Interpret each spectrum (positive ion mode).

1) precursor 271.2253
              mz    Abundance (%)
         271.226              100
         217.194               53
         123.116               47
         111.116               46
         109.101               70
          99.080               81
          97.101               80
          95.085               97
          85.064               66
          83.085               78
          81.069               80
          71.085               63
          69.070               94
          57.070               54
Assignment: Level 3: related to the [M+H-H2O]+ ion of 8-hydroxy-8-(3-octyloxiran-2-yl)octanoic acid, CCCCCCCCC1OC1C(O)CCCCCCC(=O)O, with -C2H2 (-26.0157 Da). That gives C16H31O3+. The link is tentative. tR 10.7 min.

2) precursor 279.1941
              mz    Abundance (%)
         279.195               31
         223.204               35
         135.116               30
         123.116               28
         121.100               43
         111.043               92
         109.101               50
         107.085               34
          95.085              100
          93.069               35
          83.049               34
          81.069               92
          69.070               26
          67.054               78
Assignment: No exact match. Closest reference: FA 17:2;O ([M+H-H2O]+ 265.2162), shifted by +13.9793 (+O -H2). That gives C17H27O3+. Probably CH2 oxidized to a carbonyl; the site is not known. The scaffold is a hypothesis. tR 10.4 min.

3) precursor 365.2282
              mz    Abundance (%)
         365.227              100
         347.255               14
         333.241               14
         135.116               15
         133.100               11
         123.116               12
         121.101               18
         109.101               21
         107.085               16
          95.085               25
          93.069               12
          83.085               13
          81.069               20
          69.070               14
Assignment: Composition C19H34NaO5+; not identified further. Another ion of the same compound would help confirm this. Estimated probability 0.91. tR 10.3 min.

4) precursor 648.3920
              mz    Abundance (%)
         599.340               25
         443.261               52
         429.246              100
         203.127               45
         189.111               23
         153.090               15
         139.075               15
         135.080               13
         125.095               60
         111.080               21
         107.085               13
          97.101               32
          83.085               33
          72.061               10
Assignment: Peaks explained: 443.261 C23H39O8+, 429.246 C22H37O8+, 203.127 C10H19O4+, 125.095 C8H13O+, 97.101 C7H13+, 83.085 C6H11+. Ion C32H58NO12+, likely [M+NH4]+ of C32H54O12; structure open. Estimated probability 1.00. tR 10.5 min.

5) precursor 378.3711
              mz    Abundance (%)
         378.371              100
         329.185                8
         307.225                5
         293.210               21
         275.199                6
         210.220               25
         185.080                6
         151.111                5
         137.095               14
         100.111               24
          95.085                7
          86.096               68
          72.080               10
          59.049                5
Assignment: Main product ions: 210.220 C14H28N+, 86.096 C5H12N+. Composition C25H48NO+; not identified further. Estimated probability 0.91. tR 10.2 min.

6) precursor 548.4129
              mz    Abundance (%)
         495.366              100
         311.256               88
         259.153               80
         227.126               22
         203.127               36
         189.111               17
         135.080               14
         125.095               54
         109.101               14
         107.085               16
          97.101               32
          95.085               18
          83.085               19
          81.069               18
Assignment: Fragment formulas: 495.366 C29H51O6+, 311.256 C19H35O3+, 259.153 C13H23O5+, 203.127 C10H19O4+, 125.095 C8H13O+, 97.101 C7H13+. Ion C29H58NO8+, likely [M+NH4]+ of C29H54O8; structure open. Estimated probability 1.00. tR 10.6 min.

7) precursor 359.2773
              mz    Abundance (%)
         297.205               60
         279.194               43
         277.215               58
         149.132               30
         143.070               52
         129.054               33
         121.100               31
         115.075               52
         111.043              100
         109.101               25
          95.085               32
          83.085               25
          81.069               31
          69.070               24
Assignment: Ion C20H39O5+, likely [M+H]+ of C20H38O5; structure open. Estimated probability 0.97. tR 10.2 min.

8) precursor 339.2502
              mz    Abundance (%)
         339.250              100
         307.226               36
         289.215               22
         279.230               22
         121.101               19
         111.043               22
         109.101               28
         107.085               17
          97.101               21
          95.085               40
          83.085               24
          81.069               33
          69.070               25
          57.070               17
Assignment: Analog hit: FA 18:1;O methyl ester | [M+H-H2O]+ | delta +43.9898 | +CO2. Ion formula C20H35O4+. The scaffold is a hypothesis. tR 10.3 min.

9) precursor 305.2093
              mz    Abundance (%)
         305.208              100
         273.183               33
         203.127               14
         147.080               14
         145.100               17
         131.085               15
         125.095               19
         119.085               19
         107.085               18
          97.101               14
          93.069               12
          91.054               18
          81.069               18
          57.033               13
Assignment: Assigned ions: 145.100 C11H13+, 125.095 C8H13O+, 119.085 C9H11+, 107.085 C8H11+, 91.054 C7H7+, 81.069 C6H9+. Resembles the [M+H-H2O]+ spectrum of FA 18:3;O2 (m/z 293.2111); the precursor differs by +C. Ion formula C19H29O3+. The formula is firmer than the structure. tR 10.5 min.

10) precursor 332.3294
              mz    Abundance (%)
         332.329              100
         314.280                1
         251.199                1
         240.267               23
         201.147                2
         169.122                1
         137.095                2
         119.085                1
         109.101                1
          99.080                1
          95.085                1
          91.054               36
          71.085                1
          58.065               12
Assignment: Peaks explained: 240.267 C16H34N+, 91.054 C7H7+, 58.065 C3H8N+. Composition C23H42N+; not identified further. Likely class: Benzene and substituted derivatives. Estimated probability 1.00. tR 10.3 min.

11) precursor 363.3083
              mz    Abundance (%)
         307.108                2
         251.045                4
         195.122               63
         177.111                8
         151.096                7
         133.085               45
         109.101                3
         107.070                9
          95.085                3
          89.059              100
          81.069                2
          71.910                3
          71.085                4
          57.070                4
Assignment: Ion C20H43O5+, likely [M+H]+ of C20H42O5; structure open. Likely class: Organooxygen compounds. Estimated probability 0.98. tR 10.6 min.
Structure candidates for C20H42O5 [M+H]+, most likely first: 3,6,9,12-Tetraoxatetracosan-1-ol, CCCCCCCCCCCCOCCOCCOCCOCCO: 0.30; 2-[2-[2-(2-dodecan-2-yloxyethoxy)ethoxy]ethoxy]ethanol, CCCCCCCCCCC(C)OCCOCCOCCOCCO: 0.08; none of these: 0.62

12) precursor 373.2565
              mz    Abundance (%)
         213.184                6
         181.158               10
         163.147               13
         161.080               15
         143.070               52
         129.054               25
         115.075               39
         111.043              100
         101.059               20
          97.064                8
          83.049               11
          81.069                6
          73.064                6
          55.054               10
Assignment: Ion C20H37O6+, likely [M+H]+ of C20H36O6; structure open. Likely class: Fatty Acyls. Estimated probability 0.99. tR 10.5 min.

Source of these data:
Source given for the study: environmental samples
Method: laboratory 30
Extract: PPL solid-phase extraction
Material: algae extract 45% in marine DOM
Project: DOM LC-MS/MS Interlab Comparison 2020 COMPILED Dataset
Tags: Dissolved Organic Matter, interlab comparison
